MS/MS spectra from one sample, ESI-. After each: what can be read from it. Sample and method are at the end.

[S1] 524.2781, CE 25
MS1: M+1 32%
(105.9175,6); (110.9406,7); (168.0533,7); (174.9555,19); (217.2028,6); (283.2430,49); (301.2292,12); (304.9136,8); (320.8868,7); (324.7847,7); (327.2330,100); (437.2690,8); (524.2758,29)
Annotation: Ion C27H43NO7P-, likely [M-H]- of C27H44NO7P; structure open. Likely class: Glycerophospholipids. (p = 0.91). Elutes at 351 s.
Annotated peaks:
  524.2758 = precursor
  327.2330 = C22H31O2-
  283.2430 = C21H31-

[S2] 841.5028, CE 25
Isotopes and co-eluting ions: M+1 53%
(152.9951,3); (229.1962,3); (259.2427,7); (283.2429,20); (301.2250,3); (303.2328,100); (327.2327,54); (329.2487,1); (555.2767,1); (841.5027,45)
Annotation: [M-H]- of PG 20:4_22:6, C48H75O10P (rule-based lipid annotation). Elutes at 353 s.
Annotated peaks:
  841.5027 = precursor
  327.2327 = C22H31O2-
  303.2328 = C20H31O2-
  283.2429 = C21H31-
  259.2427 = C19H31-

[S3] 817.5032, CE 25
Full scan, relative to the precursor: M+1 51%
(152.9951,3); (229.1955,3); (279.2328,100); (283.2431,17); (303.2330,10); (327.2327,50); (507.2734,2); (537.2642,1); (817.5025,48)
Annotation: PG 18:2_22:6, C46H75O10P, [M-H]-; phosphatidylglycerol (or its isomer BMP) by its class-specific fragments. Elutes at 363 s.
Annotated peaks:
  817.5025 = precursor
  327.2327 = C22H31O2-
  303.2330 = C20H31O2-
  283.2431 = C21H31-
  279.2328 = C18H31O2-

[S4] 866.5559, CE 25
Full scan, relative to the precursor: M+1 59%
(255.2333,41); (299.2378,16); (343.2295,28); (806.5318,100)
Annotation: [M+HCOO]- of PC 38:6;O, C46H80NO9P. (p = 0.95). Elutes at 368 s.
Annotated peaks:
  806.5318 = C45H77NO9P- loss of C2H4O2
  343.2295 = C25H29N-•
  299.2378 = C21H31O-
  255.2333 = C16H31O2-

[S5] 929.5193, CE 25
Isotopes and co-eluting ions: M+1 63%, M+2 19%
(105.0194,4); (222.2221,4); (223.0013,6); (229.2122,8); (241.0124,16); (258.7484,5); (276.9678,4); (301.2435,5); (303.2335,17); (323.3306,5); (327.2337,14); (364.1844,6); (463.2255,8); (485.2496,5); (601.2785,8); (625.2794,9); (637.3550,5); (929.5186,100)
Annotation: PI 20:4_22:6, C51H79O13P, [M-H]-; phosphatidylinositol by its class-specific fragments. Elutes at 372 s.
Annotated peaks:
  929.5186 = precursor
  625.2794 = C31H46O11P-
  601.2785 = C29H46O11P-
  485.2496 = C35H33O2-
  463.2255 = C25H36O6P-
  303.2335 = C20H31O2-
  241.0124 = C6H10O8P-
  223.0013 = C6H8O7P-
  105.0194 = C3H5O4-

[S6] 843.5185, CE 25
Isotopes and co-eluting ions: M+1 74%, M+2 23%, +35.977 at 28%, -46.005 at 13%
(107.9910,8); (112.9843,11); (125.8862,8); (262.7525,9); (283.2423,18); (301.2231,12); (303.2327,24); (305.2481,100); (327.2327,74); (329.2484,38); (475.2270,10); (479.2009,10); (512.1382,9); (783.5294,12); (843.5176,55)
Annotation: The ion is C48H76O10P-. (p = 0.99). Elutes at 378 s.
Annotated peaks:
  843.5176 = precursor
  329.2484 = C22H33O2-
  327.2327 = C22H31O2-
  305.2481 = C20H33O2-
  303.2327 = C20H31O2-
  283.2423 = C21H31-

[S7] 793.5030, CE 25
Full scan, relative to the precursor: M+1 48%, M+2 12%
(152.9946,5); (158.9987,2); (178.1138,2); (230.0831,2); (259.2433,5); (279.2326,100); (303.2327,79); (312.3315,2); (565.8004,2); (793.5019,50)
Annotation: Fragments are those of a phosphatidylglycerol (or its isomer BMP). Mass fits PG 18:2_20:4, C44H75O10P, as [M-H]-. Elutes at 380 s.
Annotated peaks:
  793.5019 = precursor
  303.2327 = C20H31O2-
  279.2326 = C18H31O2-
  259.2433 = C19H31-

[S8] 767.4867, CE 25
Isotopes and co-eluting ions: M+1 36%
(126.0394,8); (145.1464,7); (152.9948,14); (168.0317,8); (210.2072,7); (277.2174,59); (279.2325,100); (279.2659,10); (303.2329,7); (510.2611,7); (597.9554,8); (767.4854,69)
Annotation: Lipid: PG 18:2_18:3 (C42H73O10P, [M-H]-). Elutes at 382 s.
Annotated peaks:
  767.4854 = precursor
  303.2329 = C20H31O2-
  279.2325 = C18H31O2-
  277.2174 = C18H29O2-
  152.9948 = C3H6O5P-

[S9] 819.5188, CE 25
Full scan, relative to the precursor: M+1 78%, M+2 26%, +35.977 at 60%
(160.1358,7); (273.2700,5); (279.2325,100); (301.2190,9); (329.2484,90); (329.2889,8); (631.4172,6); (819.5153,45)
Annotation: Best ion formula, uncertain: C46H76O10P-. Elutes at 384 s.
Annotated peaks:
  819.5153 = precursor
  329.2484 = C22H33O2-
  279.2325 = C18H31O2-

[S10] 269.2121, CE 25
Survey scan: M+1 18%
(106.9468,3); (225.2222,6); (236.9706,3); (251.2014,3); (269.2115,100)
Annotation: The ion is C16H29O3-. (p = 0.96). Elutes at 389 s.
Annotated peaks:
  269.2115 = precursor
  251.2014 = C16H27O2- loss of H2O
  225.2222 = C15H29O- loss of CO2

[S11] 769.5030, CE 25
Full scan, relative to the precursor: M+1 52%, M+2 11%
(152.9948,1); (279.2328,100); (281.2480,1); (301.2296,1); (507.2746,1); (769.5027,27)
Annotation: Lipid: PG 18:2_18:2 (C42H75O10P, [M-H]-). Elutes at 390 s.
Annotated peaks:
  769.5027 = precursor
  279.2328 = C18H31O2-

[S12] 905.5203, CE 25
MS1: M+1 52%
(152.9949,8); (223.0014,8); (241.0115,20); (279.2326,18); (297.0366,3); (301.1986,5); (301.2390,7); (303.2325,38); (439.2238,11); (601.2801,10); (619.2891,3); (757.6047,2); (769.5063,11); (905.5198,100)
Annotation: phosphatidylinositol; PI 20:4_20:4; C49H79O13P; [M-H]-. Elutes at 390 s.
Annotated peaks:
  905.5198 = precursor
  619.2891 = C29H48O12P-
  439.2238 = C23H36O6P-
  303.2325 = C20H31O2-
  301.2390 = C17H33O4-
  279.2326 = C18H31O2-
  241.0115 = C6H10O8P-
  223.0014 = C6H8O7P-
  152.9949 = C3H6O5P-

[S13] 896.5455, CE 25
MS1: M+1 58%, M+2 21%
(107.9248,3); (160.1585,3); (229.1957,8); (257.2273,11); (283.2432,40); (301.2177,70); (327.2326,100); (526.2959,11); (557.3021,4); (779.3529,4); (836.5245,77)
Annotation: Lipid: PC 20:5_22:6 (C50H78NO8P, [M+HCOO]-). Elutes at 390 s.
Annotated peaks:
  836.5245 = C49H75NO8P- loss of C2H4O2
  557.3021 = C32H46O6P-
  526.2959 = C34H40NO4-
  327.2326 = C22H31O2-
  301.2177 = C20H29O2-
  283.2432 = C21H31-
  257.2273 = C19H29-
  229.1957 = C17H25-

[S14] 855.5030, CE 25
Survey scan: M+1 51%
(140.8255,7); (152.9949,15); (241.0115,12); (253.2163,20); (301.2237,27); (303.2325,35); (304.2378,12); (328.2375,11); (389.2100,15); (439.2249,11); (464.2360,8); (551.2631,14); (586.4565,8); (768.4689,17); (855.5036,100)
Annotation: Head-group and chain ions give phosphatidylinositol: PI 16:1_20:4, C45H77O13P, [M-H]-. Elutes at 392 s.
Annotated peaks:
  855.5036 = precursor
  551.2631 = C25H44O11P-
  464.2360 = C32H32O3-•
  439.2249 = C23H36O6P-
  389.2100 = C19H34O6P-
  303.2325 = C20H31O2-
  253.2163 = C16H29O2-
  241.0115 = C6H10O8P-
  152.9949 = C3H6O5P-

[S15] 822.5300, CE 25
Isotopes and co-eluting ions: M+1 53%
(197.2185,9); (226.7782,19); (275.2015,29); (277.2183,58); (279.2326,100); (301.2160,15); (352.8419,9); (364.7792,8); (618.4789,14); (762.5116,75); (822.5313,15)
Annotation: phosphatidylcholine; PC 36:6; C44H76NO8P; [M+HCOO]-. Elutes at 392 s.
Annotated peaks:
  822.5313 = precursor
  618.4789 = C38H67O4P-•
  279.2326 = C18H31O2-
  275.2015 = C18H27O2-

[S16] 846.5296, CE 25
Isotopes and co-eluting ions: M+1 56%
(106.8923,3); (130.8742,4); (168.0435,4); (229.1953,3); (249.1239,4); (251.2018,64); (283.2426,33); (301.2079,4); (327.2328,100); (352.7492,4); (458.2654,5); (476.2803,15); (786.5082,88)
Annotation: phosphatidylcholine; PC 16:2_22:6; C46H76NO8P; [M+HCOO]-. Elutes at 392 s.
Annotated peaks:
  786.5082 = C45H73NO8P- loss of C2H4O2
  476.2803 = C30H38NO4-
  327.2328 = C22H31O2-
  283.2426 = C21H31-
  251.2018 = C16H27O2-
  168.0435 = C4H11NO4P-

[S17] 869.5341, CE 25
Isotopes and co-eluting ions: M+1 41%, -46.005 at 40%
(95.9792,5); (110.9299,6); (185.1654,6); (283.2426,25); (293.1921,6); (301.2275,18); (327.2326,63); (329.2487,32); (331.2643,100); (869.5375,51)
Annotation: The ion is C50H78O10P-. (p = 0.99). Elutes at 398 s.
Annotated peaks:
  869.5375 = precursor
  331.2643 = C22H35O2-
  329.2487 = C22H33O2-
  327.2326 = C22H31O2-
  283.2426 = C21H31-

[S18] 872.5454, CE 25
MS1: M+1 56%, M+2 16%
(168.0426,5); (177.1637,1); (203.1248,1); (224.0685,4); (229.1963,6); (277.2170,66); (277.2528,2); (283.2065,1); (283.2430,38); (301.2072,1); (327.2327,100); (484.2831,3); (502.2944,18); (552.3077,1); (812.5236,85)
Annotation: phosphatidylcholine; PC 18:3_22:6; C48H78NO8P; [M+HCOO]-. Elutes at 402 s.
Annotated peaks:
  812.5236 = C47H75NO8P- loss of C2H4O2
  327.2327 = C22H31O2-
  283.2430 = C21H31-
  277.2170 = C18H29O2-
  229.1963 = C17H25-
  168.0426 = C4H11NO4P-

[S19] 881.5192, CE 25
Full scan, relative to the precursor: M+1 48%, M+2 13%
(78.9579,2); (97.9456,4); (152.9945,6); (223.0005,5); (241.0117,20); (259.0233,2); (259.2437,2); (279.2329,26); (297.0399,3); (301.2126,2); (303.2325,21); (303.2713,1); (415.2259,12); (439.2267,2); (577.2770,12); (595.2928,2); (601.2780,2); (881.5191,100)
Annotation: PI 18:2_20:4, C47H79O13P, [M-H]-; phosphatidylinositol by its class-specific fragments. Elutes at 405 s.
Annotated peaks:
  881.5191 = precursor
  601.2780 = C29H46O11P-
  577.2770 = C27H46O11P-
  439.2267 = C30H31O3-
  415.2259 = C21H36O6P-
  303.2325 = C20H31O2-
  297.0399 = C16H9O6-
  279.2329 = C18H31O2-
  259.2437 = C19H31-
  241.0117 = C6H10O8P-
  223.0005 = C6H8O7P-

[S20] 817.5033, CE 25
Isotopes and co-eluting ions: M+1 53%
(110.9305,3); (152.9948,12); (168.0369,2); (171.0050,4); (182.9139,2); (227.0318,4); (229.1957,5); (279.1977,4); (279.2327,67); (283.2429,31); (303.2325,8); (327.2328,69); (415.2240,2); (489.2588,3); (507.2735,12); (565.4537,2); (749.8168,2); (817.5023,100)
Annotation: PG 18:2_22:6, C46H75O10P, [M-H]-; phosphatidylglycerol (or its isomer BMP) by its class-specific fragments. Elutes at 405 s.
Annotated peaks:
  817.5023 = precursor
  327.2328 = C22H31O2-
  303.2325 = C20H31O2-
  283.2429 = C21H31-
  279.2327 = C18H31O2-
  229.1957 = C17H25-
  227.0318 = C6H12O7P-
  152.9948 = C3H6O5P-

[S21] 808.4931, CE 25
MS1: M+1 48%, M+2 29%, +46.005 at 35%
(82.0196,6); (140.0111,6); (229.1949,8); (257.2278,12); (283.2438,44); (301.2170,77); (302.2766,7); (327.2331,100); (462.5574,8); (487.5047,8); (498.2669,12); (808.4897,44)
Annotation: Head-group and chain ions give phosphatidylethanolamine: PE 20:5_22:6, C47H72NO8P, [M-H]-. Elutes at 406 s.
Annotated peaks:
  808.4897 = precursor
  327.2331 = C22H31O2-
  301.2170 = C20H29O2-
  283.2438 = C21H31-
  257.2278 = C19H29-
  140.0111 = C2H7NO4P-

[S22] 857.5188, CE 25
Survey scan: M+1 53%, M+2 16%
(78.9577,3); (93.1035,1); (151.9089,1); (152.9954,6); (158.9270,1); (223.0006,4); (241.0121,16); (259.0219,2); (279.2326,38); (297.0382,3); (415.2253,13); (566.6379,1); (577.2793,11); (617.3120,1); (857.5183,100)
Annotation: phosphatidylinositol; PI 18:2_18:2; C45H79O13P; [M-H]-. Elutes at 409 s.
Annotated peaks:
  857.5183 = precursor
  577.2793 = C27H46O11P-
  415.2253 = C21H36O6P-
  297.0382 = C9H14O9P-
  279.2326 = C18H31O2-
  259.0219 = C6H12O9P-
  241.0121 = C6H10O8P-
  223.0006 = C6H8O7P-
  152.9954 = C3H6O5P-

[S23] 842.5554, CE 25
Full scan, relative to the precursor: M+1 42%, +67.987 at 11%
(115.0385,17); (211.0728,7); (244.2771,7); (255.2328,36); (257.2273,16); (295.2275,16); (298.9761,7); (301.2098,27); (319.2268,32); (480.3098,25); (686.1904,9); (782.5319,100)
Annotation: [M+HCOO]- of PC 36:4;O, C44H80NO9P. (p = 0.91). Elutes at 410 s.
Annotated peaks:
  782.5319 = C43H77NO9P- loss of C2H4O2
  480.3098 = C23H47NO7P-
  319.2268 = C20H31O3-
  295.2275 = C18H31O3-
  257.2273 = C19H29-
  255.2328 = C16H31O2-

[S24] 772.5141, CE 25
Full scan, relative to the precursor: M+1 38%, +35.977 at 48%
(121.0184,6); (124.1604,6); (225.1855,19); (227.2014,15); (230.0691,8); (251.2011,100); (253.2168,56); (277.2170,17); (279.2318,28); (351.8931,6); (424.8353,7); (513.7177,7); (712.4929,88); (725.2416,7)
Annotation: phosphatidylcholine; PC 32:3; C40H74NO8P; [M+HCOO]-. Elutes at 411 s.
Annotated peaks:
  712.4929 = C39H71NO8P- loss of C2H4O2
  279.2318 = C18H31O2-
  277.2170 = C18H29O2-
  253.2168 = C16H29O2-
  251.2011 = C16H27O2-
  227.2014 = C14H27O2-
  225.1855 = C14H25O2-

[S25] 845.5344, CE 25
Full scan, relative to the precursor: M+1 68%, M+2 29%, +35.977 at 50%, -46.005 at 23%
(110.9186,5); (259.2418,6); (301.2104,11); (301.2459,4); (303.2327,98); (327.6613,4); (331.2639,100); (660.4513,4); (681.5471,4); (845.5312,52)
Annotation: The ion is C48H78O10P-. (p = 1.00). Elutes at 415 s.
Annotated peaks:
  845.5312 = precursor
  681.5471 = C44H73O5-
  331.2639 = C22H35O2-
  303.2327 = C20H31O2-

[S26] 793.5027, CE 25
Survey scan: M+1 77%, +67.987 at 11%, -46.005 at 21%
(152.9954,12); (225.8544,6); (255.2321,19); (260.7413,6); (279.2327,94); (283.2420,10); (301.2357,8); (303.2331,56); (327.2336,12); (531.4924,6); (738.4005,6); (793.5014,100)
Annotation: phosphatidylglycerol (or its isomer BMP); PG 18:2_20:4; C44H75O10P; [M-H]-. Elutes at 416 s.
Annotated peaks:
  793.5014 = precursor
  531.4924 = C39H63-
  327.2336 = C22H31O2-
  303.2331 = C20H31O2-
  283.2420 = C21H31-
  279.2327 = C18H31O2-
  255.2321 = C16H31O2-
  152.9954 = C3H6O5P-

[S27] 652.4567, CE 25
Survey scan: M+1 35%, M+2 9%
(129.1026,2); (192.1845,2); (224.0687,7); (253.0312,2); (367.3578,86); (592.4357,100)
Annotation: lysophosphatidylcholine; LPC 24:0; C32H66NO7P; [M+HCOO]-. Elutes at 417 s.
Annotated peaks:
  592.4357 = C31H63NO7P- loss of C2H4O2
  367.3578 = C24H47O2-
  224.0687 = C7H15NO5P-

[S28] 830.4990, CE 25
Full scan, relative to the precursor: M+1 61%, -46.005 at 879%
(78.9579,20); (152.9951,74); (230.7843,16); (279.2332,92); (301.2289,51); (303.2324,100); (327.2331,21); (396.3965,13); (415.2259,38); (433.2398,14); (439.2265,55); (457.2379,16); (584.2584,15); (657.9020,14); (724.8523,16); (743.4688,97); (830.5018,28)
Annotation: Lipid: PS 20:4_20:4 (C46H74NO10P, [M-H]-). Double-bond positions are not determined. Elutes at 418 s.
Annotated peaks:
  830.5018 = precursor
  457.2379 = C26H36NO4P-•
  439.2265 = C30H31O3-
  433.2398 = C31H31NO-•
  415.2259 = C21H36O6P-
  327.2331 = C22H31O2-
  303.2324 = C20H31O2-
  279.2332 = C18H31O2-
  152.9951 = C3H6O5P-

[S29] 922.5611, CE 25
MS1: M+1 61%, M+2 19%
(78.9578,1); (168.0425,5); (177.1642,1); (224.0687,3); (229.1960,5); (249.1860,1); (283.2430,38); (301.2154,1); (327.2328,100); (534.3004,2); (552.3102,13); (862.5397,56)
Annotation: Lipid: PC 22:6_22:6 (C52H80NO8P, [M+HCOO]-). Double-bond positions are not determined. Elutes at 418 s.
Annotated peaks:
  862.5397 = C51H77NO8P- loss of C2H4O2
  327.2328 = C22H31O2-
  283.2430 = C21H31-
  229.1960 = C17H25-
  168.0425 = C4H11NO4P-

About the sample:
Species: Mus musculus
Acquired on: Thermo Q Exactive Plus Orbitrap
Preparation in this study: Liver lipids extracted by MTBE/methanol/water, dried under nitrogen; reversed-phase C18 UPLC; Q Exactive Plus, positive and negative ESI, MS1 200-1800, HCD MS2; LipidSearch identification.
Sample: material: liver; treatment: 24 h fasting then N-acetylcysteine; time: 3 h NAC; genotype: wild type; method: negative mode, reversed phase C18
Project: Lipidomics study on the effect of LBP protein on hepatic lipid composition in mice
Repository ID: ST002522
